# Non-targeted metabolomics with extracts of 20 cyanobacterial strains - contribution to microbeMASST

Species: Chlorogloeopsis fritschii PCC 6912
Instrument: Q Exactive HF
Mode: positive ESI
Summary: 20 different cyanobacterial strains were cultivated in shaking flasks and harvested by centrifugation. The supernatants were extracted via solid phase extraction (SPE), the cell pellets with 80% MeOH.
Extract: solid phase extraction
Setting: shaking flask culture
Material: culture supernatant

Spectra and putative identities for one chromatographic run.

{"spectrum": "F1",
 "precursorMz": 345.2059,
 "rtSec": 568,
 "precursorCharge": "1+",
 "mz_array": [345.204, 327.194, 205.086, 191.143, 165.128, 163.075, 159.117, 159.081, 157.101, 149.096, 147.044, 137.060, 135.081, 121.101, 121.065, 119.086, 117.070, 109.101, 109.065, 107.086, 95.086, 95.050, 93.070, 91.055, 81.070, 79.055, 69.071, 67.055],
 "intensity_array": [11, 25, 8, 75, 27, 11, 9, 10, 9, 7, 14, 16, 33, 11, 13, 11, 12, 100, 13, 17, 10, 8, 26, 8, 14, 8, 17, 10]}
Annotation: The ion is C21H29O4+.
Fragment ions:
  67.055 C5H7+
  69.071 C5H9+
  79.055 C6H7+
  81.070 C6H9+
  91.055 C7H7+
  93.070 C7H9+
  95.050 C6H7O+
  95.086 C7H11+
  107.086 C8H11+
  109.065 C7H9O+
  109.101 C8H13+
  117.070 C9H9+
  119.086 C9H11+
  121.065 C8H9O+
  121.101 C9H13+
  135.081 C9H11O+
  137.060 C8H9O2+
  147.044 C9H7O2+
  149.096 C10H13O+
  157.101 C12H13+
  159.081 C11H11O+
  159.117 C12H15+
  163.075 C10H11O2+
  165.128 C11H17O+
  191.143 C13H19O+
  205.086 C12H13O3+
  345.204 C21H29O4+ precursor

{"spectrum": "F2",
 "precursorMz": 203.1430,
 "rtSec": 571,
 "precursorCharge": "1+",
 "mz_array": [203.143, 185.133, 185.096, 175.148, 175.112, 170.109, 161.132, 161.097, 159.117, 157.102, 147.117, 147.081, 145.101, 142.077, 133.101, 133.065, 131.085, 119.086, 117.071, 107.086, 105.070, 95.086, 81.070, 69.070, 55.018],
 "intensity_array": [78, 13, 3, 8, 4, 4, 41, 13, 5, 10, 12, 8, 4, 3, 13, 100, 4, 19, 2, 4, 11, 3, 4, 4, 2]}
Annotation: The ion is C14H19O+.
Fragment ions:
  69.070 C5H9+
  105.070 C8H9+
  119.086 C9H11+
  133.065 C9H9O+
  133.101 C10H13+
  147.081 C10H11O+
  147.117 C11H15+
  157.102 C12H13+
  159.117 C12H15+
  161.097 C11H13O+
  161.132 C12H17+
  175.148 C13H19+
  185.133 C14H17+
  203.143 C14H19O+ precursor

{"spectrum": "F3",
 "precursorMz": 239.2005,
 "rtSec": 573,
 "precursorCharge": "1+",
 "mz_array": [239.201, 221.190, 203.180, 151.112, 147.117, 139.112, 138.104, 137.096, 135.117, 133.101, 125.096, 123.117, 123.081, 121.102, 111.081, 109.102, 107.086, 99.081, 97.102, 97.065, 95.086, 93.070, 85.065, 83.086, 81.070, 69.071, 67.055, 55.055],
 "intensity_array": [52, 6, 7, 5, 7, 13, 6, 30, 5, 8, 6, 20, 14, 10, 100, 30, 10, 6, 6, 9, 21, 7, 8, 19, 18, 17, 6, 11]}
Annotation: The ion is C15H27O2+.
Fragment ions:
  55.055 C4H7+
  67.055 C5H7+
  69.071 C5H9+
  81.070 C6H9+
  83.086 C6H11+
  85.065 C5H9O+
  93.070 C7H9+
  95.086 C7H11+
  97.065 C6H9O+
  97.102 C7H13+
  99.081 C6H11O+
  107.086 C8H11+
  109.102 C8H13+
  111.081 C7H11O+
  121.102 C9H13+
  123.081 C8H11O+
  123.117 C9H15+
  125.096 C8H13O+
  135.117 C10H15+
  137.096 C9H13O+
  139.112 C9H15O+
  151.112 C10H15O+
  203.180 C15H23+
  221.190 C15H25O+
  239.201 C15H27O2+ precursor

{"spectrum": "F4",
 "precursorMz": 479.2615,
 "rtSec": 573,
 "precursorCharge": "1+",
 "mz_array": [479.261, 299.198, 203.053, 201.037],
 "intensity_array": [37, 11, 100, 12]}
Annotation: Ion C24H40NaO8+, likely [M+Na]+ of C24H40O8; structure open.
Fragment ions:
  201.037 C6H10NaO6+
  203.053 C6H12NaO6+
  479.261 C24H40NaO8+ precursor

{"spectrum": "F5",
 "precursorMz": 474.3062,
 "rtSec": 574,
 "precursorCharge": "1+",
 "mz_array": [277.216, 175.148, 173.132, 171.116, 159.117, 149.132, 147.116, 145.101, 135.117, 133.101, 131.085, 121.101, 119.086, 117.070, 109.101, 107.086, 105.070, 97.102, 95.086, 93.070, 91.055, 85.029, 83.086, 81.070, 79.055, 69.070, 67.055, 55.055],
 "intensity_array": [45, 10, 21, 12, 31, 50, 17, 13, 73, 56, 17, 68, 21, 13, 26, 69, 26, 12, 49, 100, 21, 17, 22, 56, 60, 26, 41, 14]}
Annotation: Ion C24H44NO8+, likely [M+NH4]+ of C24H40O8; structure open.
Fragment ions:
  55.055 C4H7+
  67.055 C5H7+
  69.070 C5H9+
  79.055 C6H7+
  81.070 C6H9+
  83.086 C6H11+
  85.029 C4H5O2+
  91.055 C7H7+
  93.070 C7H9+
  95.086 C7H11+
  97.102 C7H13+
  105.070 C8H9+
  107.086 C8H11+
  109.101 C8H13+
  117.070 C9H9+
  119.086 C9H11+
  121.101 C9H13+
  131.085 C10H11+
  133.101 C10H13+
  135.117 C10H15+
  145.101 C11H13+
  147.116 C11H15+
  149.132 C11H17+
  159.117 C12H15+
  171.116 C13H15+
  173.132 C13H17+
  175.148 C13H19+
  277.216 C18H29O2+

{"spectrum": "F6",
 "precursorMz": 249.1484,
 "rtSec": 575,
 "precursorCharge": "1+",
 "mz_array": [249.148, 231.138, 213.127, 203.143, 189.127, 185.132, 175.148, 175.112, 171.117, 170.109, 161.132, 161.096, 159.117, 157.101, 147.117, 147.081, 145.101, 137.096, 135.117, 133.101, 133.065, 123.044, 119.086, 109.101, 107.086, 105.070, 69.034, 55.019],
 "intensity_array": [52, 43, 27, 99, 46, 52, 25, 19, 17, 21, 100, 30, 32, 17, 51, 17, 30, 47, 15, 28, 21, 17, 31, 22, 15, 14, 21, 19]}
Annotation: Ion C15H21O3+, likely [M+H]+ of C15H20O3; structure open. Class: Prenol lipids.
Fragment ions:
  55.019 C3H3O+
  69.034 C4H5O+
  105.070 C8H9+
  107.086 C8H11+
  109.101 C8H13+
  119.086 C9H11+
  123.044 C7H7O2+
  133.065 C9H9O+
  133.101 C10H13+
  135.117 C10H15+
  137.096 C9H13O+
  145.101 C11H13+
  147.081 C10H11O+
  147.117 C11H15+
  157.101 C12H13+
  159.117 C12H15+
  161.096 C11H13O+
  161.132 C12H17+
  170.109 C13H14+•
  171.117 C13H15+
  175.112 C12H15O+
  175.148 C13H19+
  185.132 C14H17+
  189.127 C13H17O+
  203.143 C14H19O+
  213.127 C15H17O+
  231.138 C15H19O2+
  249.148 C15H21O3+ precursor

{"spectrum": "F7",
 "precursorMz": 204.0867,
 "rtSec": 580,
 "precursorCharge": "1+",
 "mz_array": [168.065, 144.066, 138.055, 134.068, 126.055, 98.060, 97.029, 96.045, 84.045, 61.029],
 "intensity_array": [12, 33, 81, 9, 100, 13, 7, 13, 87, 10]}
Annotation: Putatively N-acetylglucosamine (C8H15NO6, [M+H-H2O]+): CC(O)=NC1C(O)OC(CO)C(O)C1O.
Fragment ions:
  61.029 C2H5O2+
  84.045 C4H6NO+
  96.045 C5H6NO+
  97.029 C5H5O2+
  98.060 C5H8NO+
  126.055 C6H8NO2+
  138.055 C7H8NO2+
  144.066 C6H10NO3+

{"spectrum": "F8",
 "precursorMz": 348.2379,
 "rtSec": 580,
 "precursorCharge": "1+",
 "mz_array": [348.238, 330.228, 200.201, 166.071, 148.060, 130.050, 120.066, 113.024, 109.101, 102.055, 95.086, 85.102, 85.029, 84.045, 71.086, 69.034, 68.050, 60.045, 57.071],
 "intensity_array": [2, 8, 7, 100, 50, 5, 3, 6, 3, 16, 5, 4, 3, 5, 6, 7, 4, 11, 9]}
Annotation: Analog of Thr-C12:0 (CCCCCCCCCCCC(=O)NC(C(=O)O)C(C)O); mass difference +46.0055, +CH2O2. Formula C17H33NO6, [M+H]+. Treat the relationship as a lead only.
Fragment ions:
  57.071 C4H9+
  71.086 C5H11+
  84.045 C4H6NO+
  85.102 C6H13+
  95.086 C7H11+
  102.055 C4H8NO2+
  109.101 C8H13+
  120.066 C4H10NO3+
  130.050 C5H8NO3+
  148.060 C5H10NO4+
  166.071 C5H12NO5+
  330.228 C17H32NO5+
  348.238 C17H34NO6+ precursor
